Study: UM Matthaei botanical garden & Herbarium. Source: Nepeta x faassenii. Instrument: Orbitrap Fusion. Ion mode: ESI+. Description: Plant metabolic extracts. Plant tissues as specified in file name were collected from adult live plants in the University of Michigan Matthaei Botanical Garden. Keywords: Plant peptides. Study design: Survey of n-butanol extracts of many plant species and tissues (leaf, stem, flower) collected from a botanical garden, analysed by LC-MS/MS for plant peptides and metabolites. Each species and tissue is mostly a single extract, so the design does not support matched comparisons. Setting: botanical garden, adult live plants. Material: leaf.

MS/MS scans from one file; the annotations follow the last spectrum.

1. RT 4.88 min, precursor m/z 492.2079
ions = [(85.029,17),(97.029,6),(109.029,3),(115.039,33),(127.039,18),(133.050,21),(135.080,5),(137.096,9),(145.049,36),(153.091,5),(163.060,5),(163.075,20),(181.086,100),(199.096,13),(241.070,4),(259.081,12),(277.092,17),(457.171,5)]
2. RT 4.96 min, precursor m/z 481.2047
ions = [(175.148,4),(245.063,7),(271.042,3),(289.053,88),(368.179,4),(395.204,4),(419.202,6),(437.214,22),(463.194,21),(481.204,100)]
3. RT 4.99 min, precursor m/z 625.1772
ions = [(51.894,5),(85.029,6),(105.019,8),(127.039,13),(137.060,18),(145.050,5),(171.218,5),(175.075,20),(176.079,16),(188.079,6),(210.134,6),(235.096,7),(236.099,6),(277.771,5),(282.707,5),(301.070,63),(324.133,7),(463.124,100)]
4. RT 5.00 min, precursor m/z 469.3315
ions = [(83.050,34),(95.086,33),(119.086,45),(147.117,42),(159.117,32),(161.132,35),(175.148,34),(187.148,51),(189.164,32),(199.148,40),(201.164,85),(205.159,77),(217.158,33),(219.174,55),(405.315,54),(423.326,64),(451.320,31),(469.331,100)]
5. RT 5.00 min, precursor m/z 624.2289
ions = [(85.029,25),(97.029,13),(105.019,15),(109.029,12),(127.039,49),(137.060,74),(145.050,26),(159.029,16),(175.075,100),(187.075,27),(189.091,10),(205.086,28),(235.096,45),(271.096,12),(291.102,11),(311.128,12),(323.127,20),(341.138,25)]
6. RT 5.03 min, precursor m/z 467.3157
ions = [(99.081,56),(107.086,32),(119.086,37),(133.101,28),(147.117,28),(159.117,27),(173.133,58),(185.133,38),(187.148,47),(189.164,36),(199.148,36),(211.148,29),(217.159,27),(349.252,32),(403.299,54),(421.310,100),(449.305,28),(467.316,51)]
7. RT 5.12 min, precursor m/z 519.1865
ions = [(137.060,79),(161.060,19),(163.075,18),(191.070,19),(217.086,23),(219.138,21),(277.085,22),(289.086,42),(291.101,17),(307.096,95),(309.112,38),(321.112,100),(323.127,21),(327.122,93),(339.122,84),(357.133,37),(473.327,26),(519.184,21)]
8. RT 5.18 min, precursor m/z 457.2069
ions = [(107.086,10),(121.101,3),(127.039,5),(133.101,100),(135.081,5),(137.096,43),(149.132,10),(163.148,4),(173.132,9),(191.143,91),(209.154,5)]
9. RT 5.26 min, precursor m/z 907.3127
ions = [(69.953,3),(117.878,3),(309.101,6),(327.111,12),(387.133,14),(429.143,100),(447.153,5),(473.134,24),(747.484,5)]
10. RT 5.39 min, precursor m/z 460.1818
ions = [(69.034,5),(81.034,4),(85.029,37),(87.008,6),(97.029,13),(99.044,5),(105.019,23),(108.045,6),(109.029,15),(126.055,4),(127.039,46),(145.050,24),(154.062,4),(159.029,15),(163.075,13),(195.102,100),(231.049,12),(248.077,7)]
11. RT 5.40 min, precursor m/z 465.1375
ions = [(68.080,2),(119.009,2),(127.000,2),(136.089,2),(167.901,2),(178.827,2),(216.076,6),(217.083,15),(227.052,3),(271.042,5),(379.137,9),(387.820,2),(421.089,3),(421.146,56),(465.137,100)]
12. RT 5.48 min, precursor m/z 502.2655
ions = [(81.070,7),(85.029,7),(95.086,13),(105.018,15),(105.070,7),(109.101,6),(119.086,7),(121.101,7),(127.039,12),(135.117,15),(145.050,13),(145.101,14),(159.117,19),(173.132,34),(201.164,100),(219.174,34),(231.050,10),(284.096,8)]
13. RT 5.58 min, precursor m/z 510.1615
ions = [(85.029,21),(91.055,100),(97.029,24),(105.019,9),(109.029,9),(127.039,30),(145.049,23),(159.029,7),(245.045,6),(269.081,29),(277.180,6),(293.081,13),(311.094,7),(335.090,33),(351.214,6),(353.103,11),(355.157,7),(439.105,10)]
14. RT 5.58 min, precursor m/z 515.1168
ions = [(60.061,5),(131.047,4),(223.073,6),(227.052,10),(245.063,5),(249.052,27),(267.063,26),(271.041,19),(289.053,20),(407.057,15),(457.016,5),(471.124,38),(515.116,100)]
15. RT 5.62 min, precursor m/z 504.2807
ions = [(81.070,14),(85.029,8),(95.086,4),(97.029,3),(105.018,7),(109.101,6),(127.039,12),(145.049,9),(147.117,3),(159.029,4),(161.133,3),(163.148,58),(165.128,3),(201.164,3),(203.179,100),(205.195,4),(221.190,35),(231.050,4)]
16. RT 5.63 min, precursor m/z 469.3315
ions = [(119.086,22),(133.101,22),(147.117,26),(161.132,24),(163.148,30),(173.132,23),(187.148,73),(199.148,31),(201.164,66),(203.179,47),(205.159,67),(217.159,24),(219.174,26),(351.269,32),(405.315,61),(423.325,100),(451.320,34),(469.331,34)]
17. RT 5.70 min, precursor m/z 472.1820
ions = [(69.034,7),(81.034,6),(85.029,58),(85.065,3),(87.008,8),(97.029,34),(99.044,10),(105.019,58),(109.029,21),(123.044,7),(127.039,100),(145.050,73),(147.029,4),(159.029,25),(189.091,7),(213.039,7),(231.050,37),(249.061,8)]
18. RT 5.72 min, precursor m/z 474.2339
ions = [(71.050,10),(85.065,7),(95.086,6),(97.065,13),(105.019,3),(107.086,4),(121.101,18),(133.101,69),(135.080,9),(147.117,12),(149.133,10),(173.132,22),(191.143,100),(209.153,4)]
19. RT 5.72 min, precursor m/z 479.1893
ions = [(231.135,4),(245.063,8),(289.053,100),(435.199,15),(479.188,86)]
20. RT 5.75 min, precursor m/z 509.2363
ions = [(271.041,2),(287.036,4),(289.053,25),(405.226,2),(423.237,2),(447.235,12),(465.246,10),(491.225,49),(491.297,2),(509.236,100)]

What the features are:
1 (492.2079): Likely formula C21H30O12 ([M+NH4]+, ion C21H34NO12+).
Structure candidates for C21H30O12 [M+NH4]+, most likely first: C=CCc1cc(OC)c(O)c(OC2OC(COC3OCC(O)C(O)C3O)C(O)C(O)C2O)c1 0.05; C=CCc1cc(O)c(OC2OC(COC3OCC(O)C(O)C3O)C(O)C(O)C2O)c(OC)c1 (in silico) 0.04; C=CCc1cc(OC)c(OC2OC(COC3OCC(O)C(O)C3O)C(O)C(O)C2O)cc1O (in silico) 0.03; other 0.88
2 (481.2047): Likely formula C22H34O10 ([M+Na]+, ion C22H34NaO10+).
Structure candidates for C22H34O10 [M+Na]+, most likely first: CC1=CC(O)CC(C)(C)C1C=CC(C)OC1OC(COC(=O)CC(=O)O)C(O)C(O)C1O (in silico) 0.10; CC1=C(C=CC(C)O)C(C)(C)CC(OC2OC(COC(=O)CC(=O)O)C(O)C(O)C2O)C1 (in silico) 0.04; other 0.86
3 (625.1772): The ion is C28H33O16+.
4 (469.3315): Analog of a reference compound (C=C(C)C1CCC2(C(=O)O)CCC3(C)C(CCC4C5(C)CCC(=O)C(C)(C)C5C(O)CC43C)C12); mass difference -2.0157, -H2. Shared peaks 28, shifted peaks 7. Formula C30H44O4, [M+H]+. Most simply two fewer hydrogens (one more ring or double bond), position undetermined. The scaffold is a hypothesis.
5 (624.2289): Main product ions: 175.075 C11H11O2+, 137.060 C8H9O2+, 127.039 C6H7O3+. Likely formula C29H34O14 ([M+NH4]+, ion C29H38NO14+).
Structure candidates for C29H34O14 [M+NH4]+, most likely first: COc1cc(C2OCC3C(c4ccc(OC5OC(COC(=O)CC(=O)O)C(O)C(O)C5O)c(OC)c4)OCC23)ccc1O (in silico) 0.15; other 0.85
6 (467.3157): Fragment formulas: 421.310 C29H41O2+, 173.133 C13H17+, 99.081 C6H11O+. The ion is C30H43O4+.
7 (519.1865): The ion is C26H31O11+.
8 (457.2069): The ion is C22H33O10+.
9 (907.3127): No confident match or formula.
10 (460.1818): Likely formula C20H26O11 ([M+NH4]+, ion C20H30NO11+).
Structure candidates for C20H26O11 [M+NH4]+, most likely first: C=CCc1cc(OC)c(OC2OC(COC(=O)CC(=O)O)C(O)C(O)C2O)c(OC)c1 (in silico) 0.11; other 0.89
11 (465.1375): Likely formula C20H26O11 ([M+Na]+, ion C20H26NaO11+).
Structure candidates for C20H26O11 [M+Na]+, most likely first: CC=Cc1cc(OC)c(OC2OC(COC(=O)CC(=O)O)C(O)C(O)C2O)c(OC)c1 (in silico) 0.18; other 0.82
12 (502.2655): Likely formula C24H36O10 ([M+NH4]+, ion C24H40NO10+).
13 (510.1615): Assigned ions: 335.090 C20H15O5+, 91.055 C7H7+. Likely formula C23H24O12 ([M+NH4]+, ion C23H28NO12+).
14 (515.1168): Fragments: 471.124 C22H24NaO10+, 249.052 C14H10NaO3+. Likely formula C23H24O12 ([M+Na]+, ion C23H24NaO12+).
Structure candidates for C23H24O12 [M+Na]+, most likely first: O=C(O)CC(=O)OCC1OC(Oc2cccc(O)c2C(=O)OCc2ccccc2)C(O)C(O)C1O (in silico) 0.16; other 0.84
15 (504.2807): Likely formula C24H38O10 ([M+NH4]+, ion C24H42NO10+). Class: Prenol lipids.
16 (469.3315): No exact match. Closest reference: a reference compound, C=C(C)C1CCC2(C(=O)O)CCC3(C)C(CCC4C5(C)CCC(=O)C(C)(C)C5C(O)CC43C)C12 ([M+H]+ 471.3469), shifted by -2.0157 (-H2). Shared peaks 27, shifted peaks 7. Ion C30H45O4+, neutral C30H44O4. Treat the relationship as a lead only.
17 (472.1820): Peaks explained: 145.050 C6H9O4+, 127.039 C6H7O3+, 105.019 C3H5O4+. Likely formula C21H26O11 ([M+NH4]+, ion C21H30NO11+).
18 (474.2339): Likely formula C22H32O10 ([M+NH4]+, ion C22H36NO10+).
19 (479.1893): Likely formula C22H32O10 ([M+Na]+, ion C22H32NaO10+).
Structure candidates for C22H32O10 [M+Na]+, most likely first: CC1=CC(=O)CC(C)(C)C1C=CC(C)OC1OC(COC(=O)CC(=O)O)C(O)C(O)C1O (in silico) 0.16; CC(=O)C=CC1C(C)=CC(OC2OC(COC(=O)CC(=O)O)C(O)C(O)C2O)CC1(C)C (in silico) 0.03; other 0.81
20 (509.2363): Likely formula C24H38O10 ([M+Na]+, ion C24H38NaO10+).
